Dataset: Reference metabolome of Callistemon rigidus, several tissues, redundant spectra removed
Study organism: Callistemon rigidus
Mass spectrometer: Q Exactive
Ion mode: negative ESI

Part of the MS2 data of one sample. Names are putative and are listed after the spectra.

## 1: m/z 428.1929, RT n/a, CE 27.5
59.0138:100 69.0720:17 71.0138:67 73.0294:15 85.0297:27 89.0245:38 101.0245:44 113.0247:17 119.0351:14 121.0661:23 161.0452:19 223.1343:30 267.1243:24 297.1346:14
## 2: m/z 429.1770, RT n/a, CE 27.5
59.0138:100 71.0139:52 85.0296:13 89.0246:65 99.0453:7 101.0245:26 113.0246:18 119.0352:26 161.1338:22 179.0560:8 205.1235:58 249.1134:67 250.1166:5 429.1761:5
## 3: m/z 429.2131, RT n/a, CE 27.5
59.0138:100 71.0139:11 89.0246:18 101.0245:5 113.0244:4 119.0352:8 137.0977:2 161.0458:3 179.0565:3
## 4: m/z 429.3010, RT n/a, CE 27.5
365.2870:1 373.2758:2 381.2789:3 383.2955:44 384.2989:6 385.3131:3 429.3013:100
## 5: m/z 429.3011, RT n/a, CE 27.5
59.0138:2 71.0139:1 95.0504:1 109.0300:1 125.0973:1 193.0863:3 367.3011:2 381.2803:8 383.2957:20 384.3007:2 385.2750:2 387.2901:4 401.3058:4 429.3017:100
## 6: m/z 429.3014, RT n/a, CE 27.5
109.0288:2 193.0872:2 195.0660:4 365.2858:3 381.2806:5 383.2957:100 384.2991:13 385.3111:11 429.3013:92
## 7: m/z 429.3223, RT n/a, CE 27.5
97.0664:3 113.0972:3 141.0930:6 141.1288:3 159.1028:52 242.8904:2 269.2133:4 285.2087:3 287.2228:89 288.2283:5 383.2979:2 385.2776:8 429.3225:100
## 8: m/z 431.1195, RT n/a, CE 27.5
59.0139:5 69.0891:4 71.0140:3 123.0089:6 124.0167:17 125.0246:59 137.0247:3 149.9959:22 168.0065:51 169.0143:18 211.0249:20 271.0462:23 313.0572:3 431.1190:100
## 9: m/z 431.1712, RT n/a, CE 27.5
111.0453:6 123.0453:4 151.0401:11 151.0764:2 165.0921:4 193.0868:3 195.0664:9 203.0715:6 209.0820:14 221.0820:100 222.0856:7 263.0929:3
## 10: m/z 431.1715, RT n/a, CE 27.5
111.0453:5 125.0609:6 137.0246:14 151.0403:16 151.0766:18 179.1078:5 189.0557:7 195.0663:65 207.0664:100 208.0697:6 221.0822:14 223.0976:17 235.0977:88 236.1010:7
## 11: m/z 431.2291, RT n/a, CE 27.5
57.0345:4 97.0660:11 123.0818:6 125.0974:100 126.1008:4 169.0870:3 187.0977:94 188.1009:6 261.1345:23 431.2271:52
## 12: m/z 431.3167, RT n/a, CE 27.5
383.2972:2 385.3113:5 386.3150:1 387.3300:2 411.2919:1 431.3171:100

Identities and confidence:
1 (428.1929): Ion formula C20H30NO9-; adduct and structure open.
Peak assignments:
- 59.0138 C2H3O2-
- 69.0720 C5H9-
- 71.0138 C3H3O2-
- 73.0294 C3H5O2-
- 85.0297 C4H5O2-
- 89.0245 C3H5O3-
- 101.0245 C4H5O3-
- 113.0247 C5H5O3-
- 119.0351 C4H7O4-
- 121.0661 C8H9O-
- 161.0452 C6H9O5-
- 223.1343 C13H19O3-
- 267.1243 C14H19O5-
- 297.1346 C15H21O6-
2 (429.1770): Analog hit: 12:4+3O fatty acyl hexoside | O=C(O)CC1CCC(=O)C1CC=CCCOC1OC(CO)C(O)C(O)C1O | [M-H]- | delta +42.0106 | +C2H2O. Likely C20H30O10, observed as [M-H]-. Likely change: an acetyl group added. The scaffold is a hypothesis.
Peak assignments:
- 59.0138 C2H3O2-
- 71.0139 C3H3O2-
- 85.0296 C4H5O2-
- 89.0246 C3H5O3-
- 99.0453 C5H7O2-
- 101.0245 C4H5O3-
- 113.0246 C5H5O3-
- 119.0352 C4H7O4-
- 205.1235 C13H17O2-
- 249.1134 C14H17O4-
- 429.1761 C20H29O10- (precursor)
3 (429.2131): Ion formula C21H33O9-; adduct and structure open.
Peak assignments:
- 59.0138 C2H3O2-
- 71.0139 C3H3O2-
- 89.0246 C3H5O3-
- 101.0245 C4H5O3-
- 113.0244 C5H5O3-
- 119.0352 C4H7O4-
4 (429.3010): Ion formula C27H41O4-; adduct and structure open.
Peak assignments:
- 373.2758 C24H37O3- (C3H4O lost)
- 383.2955 C26H39O2- (CH2O2 lost)
- 385.3131 C26H41O2- (CO2 lost)
- 429.3013 C27H41O4- (precursor)
5 (429.3011): Ion formula C27H41O4-; adduct and structure open.
Peak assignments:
- 59.0138 C2H3O2-
- 71.0139 C3H3O2-
- 95.0504 C6H7O-
- 109.0300 C6H5O2-
- 125.0973 C8H13O-
- 367.3011 C26H39O- (CH2O3 lost)
- 381.2803 C26H37O2- (CH4O2 lost)
- 383.2957 C26H39O2- (CH2O2 lost)
- 385.2750 C25H37O3- (C2H4O lost)
- 387.2901 C25H39O3- (C2H2O lost)
- 401.3058 C26H41O3- (CO lost)
- 429.3017 C27H41O4- (precursor)
6 (429.3014): Ion formula C27H41O4-; adduct and structure open.
Peak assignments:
- 381.2806 C26H37O2- (CH4O2 lost)
- 383.2957 C26H39O2- (CH2O2 lost)
- 385.3111 C26H41O2- (CO2 lost)
- 429.3013 C27H41O4- (precursor)
7 (429.3223): Likely formula C24H46O6 ([M-H]-, ion C24H45O6-). Class: Fatty Acyls.
Peak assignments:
- 141.0930 C8H13O2-
- 159.1028 C8H15O3-
- 269.2133 C16H29O3-
- 287.2228 C16H31O4-
- 429.3225 C24H45O6- (precursor)
8 (431.1195): Likely formula C18H24O12 ([M-H]-, ion C18H23O12-).
Peak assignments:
- 59.0139 C2H3O2-
- 71.0140 C3H3O2-
- 124.0167 C6H4O3-•
- 125.0246 C6H5O3-
- 137.0247 C7H5O3-
- 168.0065 C7H4O5-•
- 169.0143 C7H5O5-
- 211.0249 C9H7O6-
- 271.0462 C11H11O8-
- 313.0572 C13H13O9-
- 431.1190 C18H23O12- (precursor)
9 (431.1712): Likely formula C23H28O8 ([M-H]-, ion C23H27O8-).
Peak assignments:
- 111.0453 C6H7O2-
- 123.0453 C7H7O2-
- 151.0401 C8H7O3-
- 195.0664 C10H11O4-
- 203.0715 C12H11O3-
- 209.0820 C11H13O4-
- 221.0820 C12H13O4-
Structure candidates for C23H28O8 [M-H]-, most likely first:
- flavaspidic acid-PB, CCCC(=O)c1c(O)c(C)c(O)c(CC2C(=O)C(C(=O)CC)C(=O)C(C)(C)C2=O)c1O: 0.30
- Phloraspine, CCCC(=O)c1c(O)cc(OC)c(Cc2c(O)c(C)c(O)c(C(=O)CCC)c2O)c1O: 0.21
- CCCC(=O)c1c(O)c(C)c(O)c(Cc2c(O)c(C)c(O)c(C(=O)CCC)c2O)c1O: 0.08
- something else: 0.41
10 (431.1715): Ion formula C23H27O8-; adduct and structure open.
Peak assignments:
- 111.0453 C6H7O2-
- 125.0609 C7H9O2-
- 137.0246 C7H5O3-
- 151.0403 C8H7O3-
- 151.0766 C9H11O2-
- 179.1078 C11H15O2-
- 189.0557 C11H9O3-
- 195.0663 C10H11O4-
- 207.0664 C11H11O4-
- 221.0822 C12H13O4-
- 223.0976 C12H15O4-
- 235.0977 C13H15O4-
11 (431.2291): Ion formula C21H35O9-; adduct and structure open. Class: Glycerolipids.
Peak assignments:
- 57.0345 C3H5O-
- 97.0660 C6H9O-
- 123.0818 C8H11O-
- 125.0974 C8H13O-
- 187.0977 C9H15O4-
- 261.1345 C12H21O6-
- 431.2271 C21H35O9- (precursor)
12 (431.3167): Ion formula C27H43O4-; adduct and structure open.
Peak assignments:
- 383.2972 C26H39O2- (CH4O2 lost)
- 385.3113 C26H41O2- (CH2O2 lost)
- 431.3171 C27H43O4- (precursor)
